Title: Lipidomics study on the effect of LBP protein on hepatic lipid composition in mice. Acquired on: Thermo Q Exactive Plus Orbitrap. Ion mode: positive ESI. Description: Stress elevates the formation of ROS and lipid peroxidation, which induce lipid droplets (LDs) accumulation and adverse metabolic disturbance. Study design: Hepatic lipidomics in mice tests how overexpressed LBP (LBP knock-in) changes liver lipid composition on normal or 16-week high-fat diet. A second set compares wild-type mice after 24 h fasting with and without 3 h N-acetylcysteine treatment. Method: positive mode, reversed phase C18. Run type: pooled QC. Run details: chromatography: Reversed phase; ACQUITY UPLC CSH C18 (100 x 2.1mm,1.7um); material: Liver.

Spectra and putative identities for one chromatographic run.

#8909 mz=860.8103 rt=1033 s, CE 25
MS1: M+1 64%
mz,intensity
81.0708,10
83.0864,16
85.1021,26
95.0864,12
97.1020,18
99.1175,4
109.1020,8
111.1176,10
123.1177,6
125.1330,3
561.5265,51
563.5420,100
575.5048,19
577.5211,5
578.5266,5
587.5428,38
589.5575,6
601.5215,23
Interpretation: Ion formula probably C55H106NO5+.
Assigned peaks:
81.0708 C6H9+
83.0864 C6H11+
85.1021 C6H13+
95.0864 C7H11+
97.1020 C7H13+
109.1020 C8H13+
111.1176 C8H15+
123.1177 C9H15+
561.5265 C37H69O3+
563.5420 C37H71O3+
577.5211 C37H69O4+
587.5428 C39H71O3+

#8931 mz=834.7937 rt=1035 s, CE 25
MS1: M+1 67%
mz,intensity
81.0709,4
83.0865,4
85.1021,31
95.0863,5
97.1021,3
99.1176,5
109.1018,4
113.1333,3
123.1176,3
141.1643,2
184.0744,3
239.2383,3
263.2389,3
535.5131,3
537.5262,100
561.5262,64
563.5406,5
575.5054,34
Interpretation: Ion C53H104NO5+, likely [M+NH4]+ of C53H100O5; structure open.
Assigned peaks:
83.0865 C6H11+
85.1021 C6H13+
95.0863 C7H11+
99.1176 C7H15+
537.5262 C35H69O3+
561.5262 C37H69O3+

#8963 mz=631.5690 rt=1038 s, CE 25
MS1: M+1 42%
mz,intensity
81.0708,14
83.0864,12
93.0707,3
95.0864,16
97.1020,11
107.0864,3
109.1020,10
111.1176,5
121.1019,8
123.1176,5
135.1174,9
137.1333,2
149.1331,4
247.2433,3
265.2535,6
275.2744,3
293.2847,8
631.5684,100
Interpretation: Ion formula C41H75O4+; adduct and structure open. Likely class: Glycerolipids.
Assigned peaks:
81.0708 C6H9+
83.0864 C6H11+
93.0707 C7H9+
95.0864 C7H11+
97.1020 C7H13+
107.0864 C8H11+
109.1020 C8H13+
111.1176 C8H15+
121.1019 C9H13+
123.1176 C9H15+
135.1174 C10H15+
137.1333 C10H17+
149.1331 C11H17+
247.2433 C18H31+
275.2744 C20H35+
631.5684 C41H75O4+ (precursor)

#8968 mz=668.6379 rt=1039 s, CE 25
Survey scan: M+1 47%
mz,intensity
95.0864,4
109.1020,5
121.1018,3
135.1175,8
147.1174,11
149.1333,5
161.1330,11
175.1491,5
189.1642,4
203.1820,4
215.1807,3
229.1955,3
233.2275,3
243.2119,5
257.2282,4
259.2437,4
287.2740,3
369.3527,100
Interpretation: CE 18:1, C45H78O2, [M+NH4]+; cholesteryl ester by its class-specific fragments.
Assigned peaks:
109.1020 C8H13+
135.1175 C10H15+
147.1174 C11H15+
149.1333 C11H17+
161.1330 C12H17+
175.1491 C13H19+
203.1820 C15H23+
243.2119 C18H27+

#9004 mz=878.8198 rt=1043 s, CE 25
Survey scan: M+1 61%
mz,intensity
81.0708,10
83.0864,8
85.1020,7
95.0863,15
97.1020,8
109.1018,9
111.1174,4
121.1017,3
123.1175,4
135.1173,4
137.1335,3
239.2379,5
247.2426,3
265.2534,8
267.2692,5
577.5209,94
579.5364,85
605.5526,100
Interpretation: Level 3: TG 52:1 | C55H104O6 | [M+NH4]+.
Assigned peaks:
81.0708 C6H9+
83.0864 C6H11+
85.1020 C6H13+
95.0863 C7H11+
97.1020 C7H13+
109.1018 C8H13+
111.1174 C8H15+
239.2379 C16H31O+
267.2692 C18H35O+
605.5526 C39H73O4+

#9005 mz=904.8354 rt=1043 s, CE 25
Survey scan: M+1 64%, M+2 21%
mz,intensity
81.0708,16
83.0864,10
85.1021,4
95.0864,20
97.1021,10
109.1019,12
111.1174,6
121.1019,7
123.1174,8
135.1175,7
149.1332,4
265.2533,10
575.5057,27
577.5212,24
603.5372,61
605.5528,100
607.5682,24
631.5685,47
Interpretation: Level 3: TG 54:2 | C57H106O6 | [M+NH4]+.
Assigned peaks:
81.0708 C6H9+
83.0864 C6H11+
85.1021 C6H13+
95.0864 C7H11+
97.1021 C7H13+
109.1019 C8H13+
111.1174 C8H15+
121.1019 C9H13+
123.1174 C9H15+
135.1175 C10H15+
149.1332 C11H17+
575.5057 C37H67O4+
577.5212 C37H69O4+
603.5372 C39H71O4+
605.5528 C39H73O4+
607.5682 C39H75O4+
631.5685 C41H75O4+

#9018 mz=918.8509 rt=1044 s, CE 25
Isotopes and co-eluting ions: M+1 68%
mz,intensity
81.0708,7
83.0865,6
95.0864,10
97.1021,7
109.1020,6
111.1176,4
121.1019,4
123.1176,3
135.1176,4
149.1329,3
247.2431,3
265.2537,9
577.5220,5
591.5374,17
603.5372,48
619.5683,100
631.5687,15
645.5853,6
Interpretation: triacylglycerol; TG 55:2; C58H108O6; [M+NH4]+.
Assigned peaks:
81.0708 C6H9+
83.0865 C6H11+
95.0864 C7H11+
97.1021 C7H13+
109.1020 C8H13+
111.1176 C8H15+
121.1019 C9H13+
135.1176 C10H15+
265.2537 C18H33O+
577.5220 C37H69O4+
591.5374 C38H71O4+
603.5372 C39H71O4+
619.5683 C40H75O4+
631.5687 C41H75O4+
645.5853 C42H77O4+

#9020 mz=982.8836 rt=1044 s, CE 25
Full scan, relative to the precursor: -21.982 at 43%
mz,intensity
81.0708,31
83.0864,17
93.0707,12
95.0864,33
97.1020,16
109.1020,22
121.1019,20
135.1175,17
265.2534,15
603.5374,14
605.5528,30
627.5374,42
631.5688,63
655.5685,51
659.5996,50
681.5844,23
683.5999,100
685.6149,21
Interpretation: Level 3: TG 60:5 | C63H112O6 | [M+NH4]+.
Assigned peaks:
81.0708 C6H9+
83.0864 C6H11+
93.0707 C7H9+
95.0864 C7H11+
97.1020 C7H13+
109.1020 C8H13+
121.1019 C9H13+
135.1175 C10H15+
603.5374 C39H71O4+
605.5528 C39H73O4+
627.5374 C41H71O4+
631.5688 C41H75O4+
655.5685 C43H75O4+
681.5844 C45H77O4+
683.5999 C45H79O4+

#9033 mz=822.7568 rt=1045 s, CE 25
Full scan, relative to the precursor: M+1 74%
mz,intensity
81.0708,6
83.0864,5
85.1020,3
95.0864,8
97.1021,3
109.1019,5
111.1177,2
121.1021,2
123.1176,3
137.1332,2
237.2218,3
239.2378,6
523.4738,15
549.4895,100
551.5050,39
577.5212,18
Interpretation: [M+NH4]+ of TG 48:1, C51H96O6 (rule-based lipid annotation).
Assigned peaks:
81.0708 C6H9+
83.0864 C6H11+
95.0864 C7H11+
109.1019 C8H13+
577.5212 C37H69O4+

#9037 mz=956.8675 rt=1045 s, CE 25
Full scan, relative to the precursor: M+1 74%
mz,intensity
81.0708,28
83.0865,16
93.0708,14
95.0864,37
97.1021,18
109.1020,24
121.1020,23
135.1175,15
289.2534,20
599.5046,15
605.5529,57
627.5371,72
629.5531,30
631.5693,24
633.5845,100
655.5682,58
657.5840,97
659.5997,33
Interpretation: [M+NH4]+ of TG 58:4, C61H110O6 (rule-based lipid annotation).
Assigned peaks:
81.0708 C6H9+
83.0865 C6H11+
93.0708 C7H9+
95.0864 C7H11+
97.1021 C7H13+
109.1020 C8H13+
121.1020 C9H13+
135.1175 C10H15+
605.5529 C39H73O4+
627.5371 C41H71O4+
629.5531 C41H73O4+
631.5693 C41H75O4+
633.5845 C41H77O4+
657.5840 C43H77O4+
659.5997 C43H79O4+

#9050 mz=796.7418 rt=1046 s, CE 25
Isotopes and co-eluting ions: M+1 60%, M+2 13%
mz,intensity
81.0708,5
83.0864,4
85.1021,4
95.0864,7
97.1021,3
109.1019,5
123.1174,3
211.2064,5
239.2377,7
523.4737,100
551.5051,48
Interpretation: [M+NH4]+ of TG 46:0, C49H94O6 (rule-based lipid annotation). Sum composition; the individual chains are not resolved.
Assigned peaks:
81.0708 C6H9+
85.1021 C6H13+
95.0864 C7H11+
109.1019 C8H13+
211.2064 C14H27O+

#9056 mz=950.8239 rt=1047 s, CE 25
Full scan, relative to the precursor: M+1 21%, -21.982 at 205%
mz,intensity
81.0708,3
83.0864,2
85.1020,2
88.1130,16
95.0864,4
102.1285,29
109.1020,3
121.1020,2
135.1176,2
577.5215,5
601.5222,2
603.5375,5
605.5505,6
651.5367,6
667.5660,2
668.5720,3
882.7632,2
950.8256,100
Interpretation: Ion formula C61H108NO6+; adduct and structure open.
Assigned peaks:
81.0708 C6H9+
83.0864 C6H11+
85.1020 C6H13+
95.0864 C7H11+
109.1020 C8H13+
121.1020 C9H13+
135.1176 C10H15+
577.5215 C37H69O4+
601.5222 C39H69O4+
603.5375 C39H71O4+
882.7632 C56H100NO6+
950.8256 C61H108NO6+ (precursor)

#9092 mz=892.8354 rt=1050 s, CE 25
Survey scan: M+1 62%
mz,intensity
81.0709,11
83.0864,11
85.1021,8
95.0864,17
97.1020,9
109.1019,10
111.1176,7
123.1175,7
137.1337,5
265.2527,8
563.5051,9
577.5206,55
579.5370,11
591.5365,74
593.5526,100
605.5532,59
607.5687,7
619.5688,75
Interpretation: triacylglycerol; TG 53:1; C56H106O6; [M+NH4]+.
Assigned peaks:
81.0709 C6H9+
83.0864 C6H11+
85.1021 C6H13+
95.0864 C7H11+
97.1020 C7H13+
109.1019 C8H13+
111.1176 C8H15+
123.1175 C9H15+
137.1337 C10H17+
579.5370 C37H71O4+
593.5526 C38H73O4+
605.5532 C39H73O4+
607.5687 C39H75O4+
619.5688 C40H75O4+

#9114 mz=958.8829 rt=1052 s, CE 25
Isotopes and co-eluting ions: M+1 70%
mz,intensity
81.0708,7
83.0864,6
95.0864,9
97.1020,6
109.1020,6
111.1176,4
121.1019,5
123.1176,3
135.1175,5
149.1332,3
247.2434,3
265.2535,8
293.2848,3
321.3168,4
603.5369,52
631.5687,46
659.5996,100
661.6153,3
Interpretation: triacylglycerol; TG 58:3; C61H112O6; [M+NH4]+.
Assigned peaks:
81.0708 C6H9+
83.0864 C6H11+
95.0864 C7H11+
97.1020 C7H13+
109.1020 C8H13+
121.1019 C9H13+
135.1175 C10H15+
321.3168 C22H41O+
603.5369 C39H71O4+
631.5687 C41H75O4+

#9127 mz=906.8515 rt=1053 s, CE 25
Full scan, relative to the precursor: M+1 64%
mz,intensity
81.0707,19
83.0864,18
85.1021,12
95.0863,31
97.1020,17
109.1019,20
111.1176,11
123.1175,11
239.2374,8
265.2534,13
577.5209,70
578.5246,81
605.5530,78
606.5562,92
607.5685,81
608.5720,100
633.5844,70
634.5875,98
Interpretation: [M+NH4]+ of TG 54:1, C57H108O6 (rule-based lipid annotation).
Assigned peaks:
81.0707 C6H9+
83.0864 C6H11+
85.1021 C6H13+
95.0863 C7H11+
97.1020 C7H13+
109.1019 C8H13+
111.1176 C8H15+
123.1175 C9H15+
605.5530 C39H73O4+
607.5685 C39H75O4+
633.5844 C41H77O4+

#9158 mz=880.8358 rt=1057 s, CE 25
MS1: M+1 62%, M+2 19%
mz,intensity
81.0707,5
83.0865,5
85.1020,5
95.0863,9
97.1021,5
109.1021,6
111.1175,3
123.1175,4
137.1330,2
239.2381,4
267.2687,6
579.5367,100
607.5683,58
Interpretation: [M+NH4]+ of TG 52:0, C55H106O6 (rule-based lipid annotation).
Assigned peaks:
81.0707 C6H9+
83.0865 C6H11+
85.1020 C6H13+
95.0863 C7H11+
97.1021 C7H13+
109.1021 C8H13+
239.2381 C16H31O+
579.5367 C37H71O4+
607.5683 C39H75O4+

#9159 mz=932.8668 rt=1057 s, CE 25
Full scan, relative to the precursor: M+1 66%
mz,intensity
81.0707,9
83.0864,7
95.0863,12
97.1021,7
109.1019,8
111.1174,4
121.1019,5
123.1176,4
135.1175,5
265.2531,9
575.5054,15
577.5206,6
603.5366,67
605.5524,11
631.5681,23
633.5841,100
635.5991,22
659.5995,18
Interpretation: triacylglycerol; TG 56:2; C59H110O6; [M+NH4]+.
Assigned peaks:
81.0707 C6H9+
83.0864 C6H11+
95.0863 C7H11+
97.1021 C7H13+
109.1019 C8H13+
111.1174 C8H15+
121.1019 C9H13+
123.1176 C9H15+
135.1175 C10H15+
633.5841 C41H77O4+

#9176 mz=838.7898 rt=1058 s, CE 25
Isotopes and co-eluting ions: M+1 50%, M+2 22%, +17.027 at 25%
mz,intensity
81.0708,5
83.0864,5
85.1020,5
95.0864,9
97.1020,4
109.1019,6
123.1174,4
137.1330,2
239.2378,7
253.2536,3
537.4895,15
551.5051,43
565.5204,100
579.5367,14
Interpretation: [M+NH4]+ of TG 49:0, C52H100O6 (rule-based lipid annotation). Sum composition; the individual chains are not resolved.
Assigned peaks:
81.0708 C6H9+
83.0864 C6H11+
85.1020 C6H13+
95.0864 C7H11+
97.1020 C7H13+
109.1019 C8H13+

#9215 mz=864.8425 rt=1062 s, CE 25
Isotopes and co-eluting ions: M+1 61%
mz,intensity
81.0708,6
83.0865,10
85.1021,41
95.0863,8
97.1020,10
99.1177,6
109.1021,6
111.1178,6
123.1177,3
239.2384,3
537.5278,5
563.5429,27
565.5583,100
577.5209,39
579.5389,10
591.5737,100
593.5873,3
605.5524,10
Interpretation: Ion C55H110NO5+, likely [M+NH4]+ of C55H106O5; structure open.
Assigned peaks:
81.0708 C6H9+
83.0865 C6H11+
85.1021 C6H13+
95.0863 C7H11+
97.1020 C7H13+
99.1177 C7H15+
109.1021 C8H13+
111.1178 C8H15+
537.5278 C35H69O3+
563.5429 C37H71O3+
565.5583 C37H73O3+
579.5389 C37H71O4+
591.5737 C39H75O3+

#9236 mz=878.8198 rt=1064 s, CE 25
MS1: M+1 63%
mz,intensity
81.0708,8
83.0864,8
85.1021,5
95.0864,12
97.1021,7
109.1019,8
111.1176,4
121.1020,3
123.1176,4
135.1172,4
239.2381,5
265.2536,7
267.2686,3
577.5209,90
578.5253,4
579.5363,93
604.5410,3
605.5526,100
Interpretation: Lipid: TG 52:1 (C55H104O6, [M+NH4]+).
Assigned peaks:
81.0708 C6H9+
83.0864 C6H11+
85.1021 C6H13+
95.0864 C7H11+
97.1021 C7H13+
109.1019 C8H13+
111.1176 C8H15+
123.1176 C9H15+
239.2381 C16H31O+
265.2536 C18H33O+
605.5526 C39H73O4+

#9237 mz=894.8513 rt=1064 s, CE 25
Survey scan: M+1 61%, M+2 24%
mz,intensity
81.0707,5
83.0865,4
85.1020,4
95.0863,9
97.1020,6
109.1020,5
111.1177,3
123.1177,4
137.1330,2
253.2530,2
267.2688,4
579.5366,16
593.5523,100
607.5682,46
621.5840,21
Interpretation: Level 3: TG 53:0 | C56H108O6 | [M+NH4]+.
Assigned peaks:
81.0707 C6H9+
83.0865 C6H11+
85.1020 C6H13+
95.0863 C7H11+
97.1020 C7H13+
109.1020 C8H13+
607.5682 C39H75O4+
621.5840 C40H77O4+

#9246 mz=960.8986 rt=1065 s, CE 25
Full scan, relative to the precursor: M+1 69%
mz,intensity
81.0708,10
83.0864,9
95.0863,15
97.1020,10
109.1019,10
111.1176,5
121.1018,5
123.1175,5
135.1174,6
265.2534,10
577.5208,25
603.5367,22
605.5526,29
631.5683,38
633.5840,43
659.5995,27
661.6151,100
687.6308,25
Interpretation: Level 3: TG 58:2 | C61H114O6 | [M+NH4]+. Sum composition; the individual chains are not resolved.
Assigned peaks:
81.0708 C6H9+
83.0864 C6H11+
95.0863 C7H11+
97.1020 C7H13+
109.1019 C8H13+
111.1176 C8H15+
121.1018 C9H13+
123.1175 C9H15+
135.1174 C10H15+
605.5526 C39H73O4+
631.5683 C41H75O4+
633.5840 C41H77O4+

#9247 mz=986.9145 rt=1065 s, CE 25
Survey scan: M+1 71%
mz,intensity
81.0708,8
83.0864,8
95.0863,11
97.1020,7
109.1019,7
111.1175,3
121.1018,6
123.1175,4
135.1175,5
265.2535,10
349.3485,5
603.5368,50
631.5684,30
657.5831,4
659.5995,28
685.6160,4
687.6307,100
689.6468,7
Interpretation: [M+NH4]+ of TG 60:3, C63H116O6 (rule-based lipid annotation).
Assigned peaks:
81.0708 C6H9+
83.0864 C6H11+
95.0863 C7H11+
97.1020 C7H13+
109.1019 C8H13+
121.1018 C9H13+
135.1175 C10H15+
349.3485 C24H45O+
631.5684 C41H75O4+
689.6468 C45H85O4+

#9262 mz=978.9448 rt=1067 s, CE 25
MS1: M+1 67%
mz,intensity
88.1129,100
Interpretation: Ion formula C62H124NO6+; adduct and structure open.

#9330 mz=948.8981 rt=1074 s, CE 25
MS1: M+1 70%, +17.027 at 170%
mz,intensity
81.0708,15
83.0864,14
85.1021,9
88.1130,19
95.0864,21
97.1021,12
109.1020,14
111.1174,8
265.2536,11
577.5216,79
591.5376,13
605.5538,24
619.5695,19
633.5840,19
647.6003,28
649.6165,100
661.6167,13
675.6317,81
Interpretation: Ion formula C60H118NO6+; adduct and structure open.
Assigned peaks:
81.0708 C6H9+
83.0864 C6H11+
85.1021 C6H13+
95.0864 C7H11+
97.1021 C7H13+
109.1020 C8H13+
111.1174 C8H15+
265.2536 C18H33O+
577.5216 C37H69O4+
591.5376 C38H71O4+
605.5538 C39H73O4+
619.5695 C40H75O4+
633.5840 C41H77O4+
647.6003 C42H79O4+
649.6165 C42H81O4+
661.6167 C43H81O4+
675.6317 C44H83O4+

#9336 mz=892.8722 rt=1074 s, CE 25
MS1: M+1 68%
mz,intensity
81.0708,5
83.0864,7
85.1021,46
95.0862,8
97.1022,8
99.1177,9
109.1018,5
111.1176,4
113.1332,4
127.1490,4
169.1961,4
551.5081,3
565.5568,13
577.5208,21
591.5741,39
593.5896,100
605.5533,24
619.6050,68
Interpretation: Tentative: TG O-54:1 (C57H110O5, [M+NH4]+).
Assigned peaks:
83.0864 C6H11+
85.1021 C6H13+
95.0862 C7H11+
97.1022 C7H13+
99.1177 C7H15+
109.1018 C8H13+
111.1176 C8H15+
113.1332 C8H17+
127.1490 C9H19+
593.5896 C39H77O3+
619.6050 C41H79O3+

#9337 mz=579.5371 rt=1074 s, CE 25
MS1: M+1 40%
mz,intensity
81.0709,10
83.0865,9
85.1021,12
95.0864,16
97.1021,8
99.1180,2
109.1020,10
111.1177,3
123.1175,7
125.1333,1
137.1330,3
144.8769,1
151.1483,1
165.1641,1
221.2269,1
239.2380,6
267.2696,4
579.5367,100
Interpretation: Ion formula C37H71O4+; adduct and structure open.
Assigned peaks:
81.0709 C6H9+
83.0865 C6H11+
85.1021 C6H13+
95.0864 C7H11+
97.1021 C7H13+
99.1180 C7H15+
109.1020 C8H13+
111.1177 C8H15+
123.1175 C9H15+
125.1333 C9H17+
137.1330 C10H17+
239.2380 C16H31O+
267.2696 C18H35O+
579.5367 C37H71O4+ (precursor)

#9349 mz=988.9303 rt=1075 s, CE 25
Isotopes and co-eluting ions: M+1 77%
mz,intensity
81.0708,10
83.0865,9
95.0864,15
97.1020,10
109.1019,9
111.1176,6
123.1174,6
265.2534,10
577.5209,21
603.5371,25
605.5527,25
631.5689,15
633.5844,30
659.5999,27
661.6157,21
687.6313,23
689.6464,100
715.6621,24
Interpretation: Lipid: TG 60:2 (C63H118O6, [M+NH4]+).
Assigned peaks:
81.0708 C6H9+
83.0865 C6H11+
95.0864 C7H11+
97.1020 C7H13+
109.1019 C8H13+
111.1176 C8H15+
123.1174 C9H15+
603.5371 C39H71O4+
605.5527 C39H73O4+
631.5689 C41H75O4+
633.5844 C41H77O4+
659.5999 C43H79O4+
661.6157 C43H81O4+
687.6313 C45H83O4+

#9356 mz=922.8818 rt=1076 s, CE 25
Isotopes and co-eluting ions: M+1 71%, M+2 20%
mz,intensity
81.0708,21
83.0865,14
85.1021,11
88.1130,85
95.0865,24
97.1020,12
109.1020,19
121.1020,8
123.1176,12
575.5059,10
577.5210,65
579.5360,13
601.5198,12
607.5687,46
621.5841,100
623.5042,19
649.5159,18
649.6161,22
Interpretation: Ion formula C58H116NO6+; adduct and structure open. Likely class: Glycerolipids.
Assigned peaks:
81.0708 C6H9+
83.0865 C6H11+
85.1021 C6H13+
95.0865 C7H11+
97.1020 C7H13+
109.1020 C8H13+
121.1020 C9H13+
123.1176 C9H15+
607.5687 C39H75O4+
621.5841 C40H77O4+
649.6161 C42H81O4+
